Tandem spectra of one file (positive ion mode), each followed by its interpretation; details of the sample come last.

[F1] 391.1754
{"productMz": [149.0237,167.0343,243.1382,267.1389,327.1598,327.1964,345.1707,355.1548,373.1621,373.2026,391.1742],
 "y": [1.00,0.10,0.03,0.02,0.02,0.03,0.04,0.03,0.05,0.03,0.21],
 "ion": ["C8H5O3+","C8H7O4+","","","","","","","","","C21H27O7+ (precursor)"]}
Annotation: Likely formula C21H26O7 ([M+H]+, ion C21H27O7+). (p = 0.82). Eluted at 7.0 min.

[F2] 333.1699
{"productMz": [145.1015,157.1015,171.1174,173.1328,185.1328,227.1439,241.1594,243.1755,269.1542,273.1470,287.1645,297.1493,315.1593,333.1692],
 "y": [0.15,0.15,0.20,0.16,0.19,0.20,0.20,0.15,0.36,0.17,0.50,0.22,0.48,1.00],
 "ion": ["C11H13+","C12H13+","C13H15+","C13H17+","C14H17+","C16H19O+","C17H21O+ (C2H4O4 lost)","C17H23O+ (C2H2O4 lost)","C18H21O2+ (CH2O2 + H2O lost)","","C18H23O3+ (CH2O2 lost)","C19H21O3+ (2 H2O lost)","C19H23O4+ (H2O lost)","C19H25O5+ (precursor)"]}
Annotation: Ion formula C19H25O5+; adduct and structure open. (p = 1.00). Eluted at 7.1 min.

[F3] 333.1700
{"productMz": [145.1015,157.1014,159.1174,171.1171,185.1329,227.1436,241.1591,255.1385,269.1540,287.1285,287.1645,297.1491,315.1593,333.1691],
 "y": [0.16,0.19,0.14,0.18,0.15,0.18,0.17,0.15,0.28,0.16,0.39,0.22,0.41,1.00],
 "ion": ["C11H13+","C12H13+","C12H15+","C13H15+","C14H17+","C16H19O+","C17H21O+ (C2H4O4 lost)","C17H19O2+ (C2H6O3 lost)","C18H21O2+ (CH2O2 + H2O lost)","C17H19O4+ (C2H6O lost)","C18H23O3+ (CH2O2 lost)","C19H21O3+ (2 H2O lost)","C19H23O4+ (H2O lost)","C19H25O5+ (precursor)"]}
Annotation: Ion formula C19H25O5+; adduct and structure open. (p = 1.00). Eluted at 7.0 min.

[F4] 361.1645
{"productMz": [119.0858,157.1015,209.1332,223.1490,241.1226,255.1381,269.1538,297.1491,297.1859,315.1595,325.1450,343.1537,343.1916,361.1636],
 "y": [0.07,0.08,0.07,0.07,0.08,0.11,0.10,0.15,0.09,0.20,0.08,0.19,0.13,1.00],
 "ion": ["C9H11+","C12H13+","C16H17+","C17H19+","C16H17O2+","C17H19O2+","C18H21O2+ (C2H4O4 lost)","C19H21O3+ (CH2O2 + H2O lost)","","C19H23O4+ (CH2O2 lost)","","C20H23O5+ (H2O lost)","","C20H25O6+ (precursor)"]}
Annotation: Ion formula C20H25O6+; adduct and structure open. (p = 1.00). Eluted at 7.0 min.

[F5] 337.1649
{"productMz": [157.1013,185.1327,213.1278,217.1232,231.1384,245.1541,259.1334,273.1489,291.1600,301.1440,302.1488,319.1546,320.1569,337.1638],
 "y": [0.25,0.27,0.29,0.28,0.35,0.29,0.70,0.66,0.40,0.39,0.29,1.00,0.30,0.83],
 "ion": ["C12H13+","C14H17+","C15H17O+","C14H17O2+","C15H19O2+","C16H21O2+ (C2H4O4 lost)","C16H19O3+ (C2H6O3 lost)","C17H21O3+ (CH2O2 + H2O lost)","C17H23O4+ (CH2O2 lost)","C18H21O4+ (2 H2O lost)","","C18H23O5+ (H2O lost)","","C18H25O6+ (precursor)"]}
Annotation: Likely formula C18H24O6 ([M+H]+, ion C18H25O6+). (p = 0.96). Eluted at 7.0 min.

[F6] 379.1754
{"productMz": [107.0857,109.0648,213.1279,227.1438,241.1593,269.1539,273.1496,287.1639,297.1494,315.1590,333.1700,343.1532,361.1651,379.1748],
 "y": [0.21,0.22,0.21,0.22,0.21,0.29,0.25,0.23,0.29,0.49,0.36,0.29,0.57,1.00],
 "ion": ["C8H11+","C7H9O+","C15H17O+","C16H19O+","C17H21O+","C18H21O2+","C17H21O3+","C18H23O3+ (C2H4O4 lost)","C19H21O3+ (CH6O4 lost)","C19H23O4+ (CH2O2 + H2O lost)","C19H25O5+ (CH2O2 lost)","","C20H25O6+ (H2O lost)","C20H27O7+ (precursor)"]}
Annotation: Likely formula C20H26O7 ([M+H]+, ion C20H27O7+). (p = 0.90). Eluted at 7.1 min.

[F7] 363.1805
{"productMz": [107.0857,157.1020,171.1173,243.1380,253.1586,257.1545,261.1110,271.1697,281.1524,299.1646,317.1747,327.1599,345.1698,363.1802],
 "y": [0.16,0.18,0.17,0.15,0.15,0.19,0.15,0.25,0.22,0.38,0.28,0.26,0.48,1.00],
 "ion": ["C8H11+","C12H13+","C13H15+","C16H19O2+","C18H21O+","C17H21O2+","","C18H23O2+ (C2H4O4 lost)","","C19H23O3+ (CH2O2 + H2O lost)","C19H25O4+ (CH2O2 lost)","C20H23O4+ (2 H2O lost)","C20H25O5+ (H2O lost)","C20H27O6+ (precursor)"]}
Annotation: Likely formula C20H26O6 ([M+H]+, ion C20H27O6+). (p = 0.90). Eluted at 7.1 min.

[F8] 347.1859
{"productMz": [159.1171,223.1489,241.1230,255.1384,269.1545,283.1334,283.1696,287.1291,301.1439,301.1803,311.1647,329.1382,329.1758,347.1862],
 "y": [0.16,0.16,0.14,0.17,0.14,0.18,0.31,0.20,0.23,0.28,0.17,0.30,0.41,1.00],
 "ion": ["C12H15+","C17H19+","C16H17O2+","C17H19O2+ (C3H8O3 lost)","C18H21O2+ (C2H6O3 lost)","C18H19O3+ (C2H8O2 lost)","C19H23O2+ (CH2O2 + H2O lost)","C17H19O4+ (C3H8O lost)","C18H21O4+ (C2H6O lost)","C19H25O3+ (CH2O2 lost)","C20H23O3+ (2 H2O lost)","","C20H25O4+ (H2O lost)","C20H27O5+ (precursor)"]}
Annotation: Ion formula C20H27O5+; adduct and structure open. (p = 1.00). Eluted at 7.0 min.

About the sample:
Source given for the study: environmental samples
Instrument: Q Exactive
Study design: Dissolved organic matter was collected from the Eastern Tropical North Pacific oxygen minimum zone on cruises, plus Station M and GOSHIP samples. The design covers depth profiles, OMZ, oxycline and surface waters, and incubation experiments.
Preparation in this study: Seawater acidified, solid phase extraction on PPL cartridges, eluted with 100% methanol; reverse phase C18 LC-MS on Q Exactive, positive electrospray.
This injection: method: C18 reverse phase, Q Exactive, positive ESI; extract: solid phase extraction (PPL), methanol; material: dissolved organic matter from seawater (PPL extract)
Project: Lab ETNP 2017 and 2018
